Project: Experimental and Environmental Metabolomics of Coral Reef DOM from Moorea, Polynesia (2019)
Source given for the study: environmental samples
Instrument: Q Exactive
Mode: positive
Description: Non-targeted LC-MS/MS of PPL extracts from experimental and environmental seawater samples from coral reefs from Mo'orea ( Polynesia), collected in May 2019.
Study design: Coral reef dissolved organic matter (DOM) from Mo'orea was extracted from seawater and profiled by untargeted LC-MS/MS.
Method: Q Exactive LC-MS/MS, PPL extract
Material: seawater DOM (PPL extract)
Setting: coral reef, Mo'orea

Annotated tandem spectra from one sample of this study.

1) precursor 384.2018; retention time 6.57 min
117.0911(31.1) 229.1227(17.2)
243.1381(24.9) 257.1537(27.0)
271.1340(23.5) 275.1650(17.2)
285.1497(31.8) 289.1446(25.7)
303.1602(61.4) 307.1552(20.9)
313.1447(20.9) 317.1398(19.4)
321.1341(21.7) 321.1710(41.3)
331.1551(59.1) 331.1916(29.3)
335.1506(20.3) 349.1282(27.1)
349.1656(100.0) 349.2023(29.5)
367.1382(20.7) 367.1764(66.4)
Ion C19H30NO7+, likely [M+NH4]+ of C19H26O7; structure open. Estimated probability 0.96.

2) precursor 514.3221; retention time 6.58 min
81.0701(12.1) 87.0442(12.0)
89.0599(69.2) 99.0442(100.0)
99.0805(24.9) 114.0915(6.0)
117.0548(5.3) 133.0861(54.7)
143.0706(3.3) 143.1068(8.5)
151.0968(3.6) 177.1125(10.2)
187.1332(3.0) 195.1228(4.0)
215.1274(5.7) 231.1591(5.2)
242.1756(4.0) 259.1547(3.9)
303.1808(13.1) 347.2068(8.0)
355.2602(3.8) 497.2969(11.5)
Ion C23H48NO11+, likely [M+NH4]+ of C23H44O11; structure open. Estimated probability 0.96.

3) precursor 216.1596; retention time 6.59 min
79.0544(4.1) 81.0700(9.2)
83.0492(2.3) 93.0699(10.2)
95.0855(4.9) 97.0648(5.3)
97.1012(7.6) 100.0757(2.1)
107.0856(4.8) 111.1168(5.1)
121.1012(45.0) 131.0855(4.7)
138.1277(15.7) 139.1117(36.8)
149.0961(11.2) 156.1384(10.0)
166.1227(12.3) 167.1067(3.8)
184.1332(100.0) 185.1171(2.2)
Ion C11H22NO3+, likely [M+H]+ of C11H21NO3; structure open. Class: Fatty Acyls. Estimated probability 1.00.

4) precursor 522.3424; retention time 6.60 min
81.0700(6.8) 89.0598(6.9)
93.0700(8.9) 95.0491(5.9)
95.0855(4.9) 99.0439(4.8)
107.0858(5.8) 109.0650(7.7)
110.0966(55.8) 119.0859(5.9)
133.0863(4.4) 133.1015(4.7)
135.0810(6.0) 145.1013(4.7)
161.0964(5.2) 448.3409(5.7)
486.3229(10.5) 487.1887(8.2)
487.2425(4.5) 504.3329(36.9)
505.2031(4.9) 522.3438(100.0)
The ion is C29H48NO7+. Estimated probability 1.00.

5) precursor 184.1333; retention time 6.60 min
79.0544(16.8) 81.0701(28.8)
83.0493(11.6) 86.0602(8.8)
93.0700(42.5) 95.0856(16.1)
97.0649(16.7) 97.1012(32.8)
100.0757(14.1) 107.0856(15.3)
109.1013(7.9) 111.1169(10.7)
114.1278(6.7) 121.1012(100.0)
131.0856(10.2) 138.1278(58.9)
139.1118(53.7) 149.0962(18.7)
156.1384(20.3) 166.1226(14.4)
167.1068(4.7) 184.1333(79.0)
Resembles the [M+H-H2O]+ spectrum of Sebacic acid (O=C(O)CCCCCCCCC(=O)O, m/z 185.1172); the precursor differs by +HN -O. That gives C10H18NO2+. The formula is firmer than the structure. May be an in-source fragment of 3.

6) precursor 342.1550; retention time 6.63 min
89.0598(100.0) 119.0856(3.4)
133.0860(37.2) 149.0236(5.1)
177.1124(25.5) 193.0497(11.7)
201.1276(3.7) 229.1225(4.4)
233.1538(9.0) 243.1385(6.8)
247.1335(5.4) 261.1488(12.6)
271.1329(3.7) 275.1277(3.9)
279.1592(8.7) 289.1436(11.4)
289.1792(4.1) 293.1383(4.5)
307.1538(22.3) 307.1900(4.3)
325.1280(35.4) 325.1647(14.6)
Ion C16H24NO7+, likely [M+NH4]+ of C16H20O7; structure open. Estimated probability 0.92.
Possible structures for C16H20O7 [M+NH4]+ (probability): O=C1OCCOCCOCCOCCOC(=O)c2cccc1c2 (0.25) | O=C1OCCOCCOCCOCCOC(=O)c2ccccc21 (0.24) | not listed (0.51)

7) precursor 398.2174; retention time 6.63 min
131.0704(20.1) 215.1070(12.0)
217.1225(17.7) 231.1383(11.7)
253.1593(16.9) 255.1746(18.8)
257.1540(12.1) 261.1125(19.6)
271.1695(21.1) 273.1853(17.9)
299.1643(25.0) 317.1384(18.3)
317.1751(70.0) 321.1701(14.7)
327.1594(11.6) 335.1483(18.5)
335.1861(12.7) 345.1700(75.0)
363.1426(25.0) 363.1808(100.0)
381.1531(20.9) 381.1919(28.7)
Ion C20H32NO7+, likely [M+NH4]+ of C20H28O7; structure open. Estimated probability 0.99.

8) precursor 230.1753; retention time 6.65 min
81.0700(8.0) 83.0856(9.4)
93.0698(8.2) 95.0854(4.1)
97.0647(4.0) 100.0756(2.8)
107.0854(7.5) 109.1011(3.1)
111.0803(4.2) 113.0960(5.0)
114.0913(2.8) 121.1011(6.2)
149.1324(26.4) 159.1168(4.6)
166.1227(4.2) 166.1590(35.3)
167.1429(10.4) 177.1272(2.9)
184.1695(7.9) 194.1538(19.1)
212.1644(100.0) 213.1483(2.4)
Ion C12H24NO3+, likely [M+H]+ of C12H23NO3; structure open. Class: Fatty Acyls. Estimated probability 0.98.
Possible structures for C12H23NO3 [M+H]+ (probability): 12-amino-12-oxododecanoic acid, NC(=O)CCCCCCCCCCC(=O)O (in silico) (0.21) | not listed (0.79)

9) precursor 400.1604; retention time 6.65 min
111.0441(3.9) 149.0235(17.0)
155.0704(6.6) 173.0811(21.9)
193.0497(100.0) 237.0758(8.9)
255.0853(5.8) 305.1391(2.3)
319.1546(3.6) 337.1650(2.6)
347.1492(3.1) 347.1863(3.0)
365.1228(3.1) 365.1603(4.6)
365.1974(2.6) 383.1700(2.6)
The ion is C18H26NO9+. Class: Carboxylic acids and derivatives. May be an in-source fragment. Estimated probability 1.00.

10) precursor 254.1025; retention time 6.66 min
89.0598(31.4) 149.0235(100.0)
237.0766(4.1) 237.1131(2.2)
The ion is C12H16NO5+. Estimated probability 0.99.

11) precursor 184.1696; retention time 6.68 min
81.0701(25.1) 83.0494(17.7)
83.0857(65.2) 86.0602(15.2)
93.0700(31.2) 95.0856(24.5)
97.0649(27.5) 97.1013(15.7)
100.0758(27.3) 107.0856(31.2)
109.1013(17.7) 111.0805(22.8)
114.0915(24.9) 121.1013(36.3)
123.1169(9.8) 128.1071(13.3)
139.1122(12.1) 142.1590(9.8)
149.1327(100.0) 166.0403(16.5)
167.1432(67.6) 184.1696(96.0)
The ion is C11H22NO+. Estimated probability 1.00.
Possible structures for C11H23NO2 [M+H-H2O]+ (probability): 3-hydroxyundecanamide, CCCCCCCCC(O)CC(N)=O (0.05) | not listed (0.95)

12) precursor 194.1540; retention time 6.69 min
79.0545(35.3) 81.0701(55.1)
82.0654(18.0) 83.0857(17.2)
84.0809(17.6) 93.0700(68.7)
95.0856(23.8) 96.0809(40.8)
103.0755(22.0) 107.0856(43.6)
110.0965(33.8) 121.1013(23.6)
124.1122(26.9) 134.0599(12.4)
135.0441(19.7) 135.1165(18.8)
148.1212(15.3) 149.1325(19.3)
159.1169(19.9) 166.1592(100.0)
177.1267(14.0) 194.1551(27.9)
The ion is C12H20NO+. Estimated probability 1.00.

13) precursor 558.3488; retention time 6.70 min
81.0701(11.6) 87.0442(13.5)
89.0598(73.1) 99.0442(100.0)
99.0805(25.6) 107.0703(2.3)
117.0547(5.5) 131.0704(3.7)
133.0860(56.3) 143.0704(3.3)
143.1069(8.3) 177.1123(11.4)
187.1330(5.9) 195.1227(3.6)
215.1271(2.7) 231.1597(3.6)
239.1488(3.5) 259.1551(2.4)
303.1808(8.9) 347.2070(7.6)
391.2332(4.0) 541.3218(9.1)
Ion C25H52NO12+, likely [M+NH4]+ of C25H48O12; structure open. Estimated probability 0.99.

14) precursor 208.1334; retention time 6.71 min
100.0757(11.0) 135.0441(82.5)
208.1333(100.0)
The ion is C12H18NO2+. Class: Benzene and substituted derivatives. Estimated probability 1.00.

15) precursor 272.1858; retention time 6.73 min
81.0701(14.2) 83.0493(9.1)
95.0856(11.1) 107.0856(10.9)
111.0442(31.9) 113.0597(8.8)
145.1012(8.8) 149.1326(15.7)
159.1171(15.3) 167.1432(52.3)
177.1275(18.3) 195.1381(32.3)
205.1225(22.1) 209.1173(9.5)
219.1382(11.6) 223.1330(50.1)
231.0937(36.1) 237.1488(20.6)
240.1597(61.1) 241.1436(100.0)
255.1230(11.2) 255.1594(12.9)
The ion is C14H26NO4+. Estimated probability 1.00.

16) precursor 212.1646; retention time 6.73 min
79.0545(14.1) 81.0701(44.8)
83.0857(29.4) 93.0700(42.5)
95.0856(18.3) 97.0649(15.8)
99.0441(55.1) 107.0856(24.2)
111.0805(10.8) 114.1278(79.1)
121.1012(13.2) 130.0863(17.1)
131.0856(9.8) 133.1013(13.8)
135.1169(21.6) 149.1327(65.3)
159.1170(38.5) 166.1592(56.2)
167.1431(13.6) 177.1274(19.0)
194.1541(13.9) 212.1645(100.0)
The ion is C12H22NO2+. Estimated probability 1.00.

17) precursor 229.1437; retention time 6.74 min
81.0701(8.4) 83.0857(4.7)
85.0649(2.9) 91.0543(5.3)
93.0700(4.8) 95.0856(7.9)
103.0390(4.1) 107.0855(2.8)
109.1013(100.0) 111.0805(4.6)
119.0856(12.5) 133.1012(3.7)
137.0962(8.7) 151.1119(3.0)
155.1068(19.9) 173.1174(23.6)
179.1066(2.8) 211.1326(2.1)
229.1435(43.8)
Ion C12H21O4+, likely [M+H]+ of C12H20O4; structure open. Estimated probability 0.91.

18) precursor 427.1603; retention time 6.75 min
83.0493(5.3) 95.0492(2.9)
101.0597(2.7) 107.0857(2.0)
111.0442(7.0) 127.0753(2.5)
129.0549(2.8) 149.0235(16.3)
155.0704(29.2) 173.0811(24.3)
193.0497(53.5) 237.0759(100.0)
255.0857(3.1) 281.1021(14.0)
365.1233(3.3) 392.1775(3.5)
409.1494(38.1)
Ion C20H27O10+, likely [M+H]+ of C20H26O10; structure open. Estimated probability 0.87.

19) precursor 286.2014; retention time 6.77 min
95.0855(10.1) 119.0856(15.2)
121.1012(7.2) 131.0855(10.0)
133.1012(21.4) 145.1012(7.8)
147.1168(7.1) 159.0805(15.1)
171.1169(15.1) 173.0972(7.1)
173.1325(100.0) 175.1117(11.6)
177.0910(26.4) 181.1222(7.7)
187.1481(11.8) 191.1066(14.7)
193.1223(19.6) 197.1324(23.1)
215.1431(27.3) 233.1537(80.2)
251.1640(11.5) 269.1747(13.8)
The ion is C15H28NO4+. Estimated probability 1.00.

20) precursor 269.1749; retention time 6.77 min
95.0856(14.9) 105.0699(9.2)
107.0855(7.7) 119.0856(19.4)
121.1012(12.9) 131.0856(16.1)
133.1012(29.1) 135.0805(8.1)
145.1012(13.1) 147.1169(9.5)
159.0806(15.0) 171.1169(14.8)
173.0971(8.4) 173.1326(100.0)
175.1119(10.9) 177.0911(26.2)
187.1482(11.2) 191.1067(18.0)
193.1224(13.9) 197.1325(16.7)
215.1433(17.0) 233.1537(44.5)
The ion is C15H25O4+. Estimated probability 1.00.

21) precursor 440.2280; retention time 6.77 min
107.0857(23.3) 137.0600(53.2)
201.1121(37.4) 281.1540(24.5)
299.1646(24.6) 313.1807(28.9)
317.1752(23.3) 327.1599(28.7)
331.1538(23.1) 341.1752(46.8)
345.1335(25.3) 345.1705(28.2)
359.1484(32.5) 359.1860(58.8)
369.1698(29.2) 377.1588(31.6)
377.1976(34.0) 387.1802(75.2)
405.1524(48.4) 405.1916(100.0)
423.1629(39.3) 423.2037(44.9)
Ion C22H34NO8+, likely [M+NH4]+ of C22H30O8; structure open. Estimated probability 0.94.

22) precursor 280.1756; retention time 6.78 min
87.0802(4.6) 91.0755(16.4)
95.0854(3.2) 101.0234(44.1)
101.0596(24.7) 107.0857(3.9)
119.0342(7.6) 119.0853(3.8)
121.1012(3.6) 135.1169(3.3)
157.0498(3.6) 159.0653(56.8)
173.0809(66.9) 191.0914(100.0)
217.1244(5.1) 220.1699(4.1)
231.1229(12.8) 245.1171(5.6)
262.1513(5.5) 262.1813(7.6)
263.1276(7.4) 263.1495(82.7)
Ion C12H26NO6+, likely [M+NH4]+ of C12H22O6; structure open. Estimated probability 0.95.
Possible structures for C12H22O6 [M+NH4]+ (probability): bis(2-methoxypropyl) butanedioate, COC(C)COC(=O)CCC(=O)OCC(C)OC (0.15) | bis(3-methoxypropyl) butanedioate, COCCCOC(=O)CCC(=O)OCCCOC (in silico) (0.13) | bis(2-methoxypropyl) 2-methylpropanedioate, COC(C)COC(=O)C(C)C(=O)OCC(C)OC (0.03) | bis(1-methoxypropan-2-yl) butanedioate, COCC(C)OC(=O)CCC(=O)OC(C)COC (in silico) (0.03) | not listed (0.66)

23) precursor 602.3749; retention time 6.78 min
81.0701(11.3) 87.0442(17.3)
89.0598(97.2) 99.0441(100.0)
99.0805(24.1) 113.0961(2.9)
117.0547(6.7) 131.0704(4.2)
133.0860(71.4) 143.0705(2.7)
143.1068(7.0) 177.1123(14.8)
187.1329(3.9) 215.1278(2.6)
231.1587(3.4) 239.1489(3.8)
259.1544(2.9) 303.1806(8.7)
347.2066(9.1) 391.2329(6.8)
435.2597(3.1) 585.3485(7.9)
Ion C27H56NO13+, likely [M+NH4]+ of C27H52O13; structure open. Estimated probability 1.00.

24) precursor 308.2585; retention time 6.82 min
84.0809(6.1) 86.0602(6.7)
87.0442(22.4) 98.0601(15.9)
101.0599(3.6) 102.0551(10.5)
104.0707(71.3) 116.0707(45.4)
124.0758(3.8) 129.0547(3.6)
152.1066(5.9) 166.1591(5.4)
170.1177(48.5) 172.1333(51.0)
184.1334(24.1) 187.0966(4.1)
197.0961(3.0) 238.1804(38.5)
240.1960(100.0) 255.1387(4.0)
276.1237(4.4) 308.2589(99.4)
The ion is C19H34NO2+. Estimated probability 1.00.

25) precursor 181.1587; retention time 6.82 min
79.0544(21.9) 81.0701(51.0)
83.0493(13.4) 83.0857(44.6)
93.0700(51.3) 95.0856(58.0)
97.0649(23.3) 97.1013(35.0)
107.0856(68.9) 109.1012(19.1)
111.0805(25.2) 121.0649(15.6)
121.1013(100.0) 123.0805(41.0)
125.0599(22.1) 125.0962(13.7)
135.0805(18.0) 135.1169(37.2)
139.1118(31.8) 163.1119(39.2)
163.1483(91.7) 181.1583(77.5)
The ion is C12H21O+. Estimated probability 1.00.
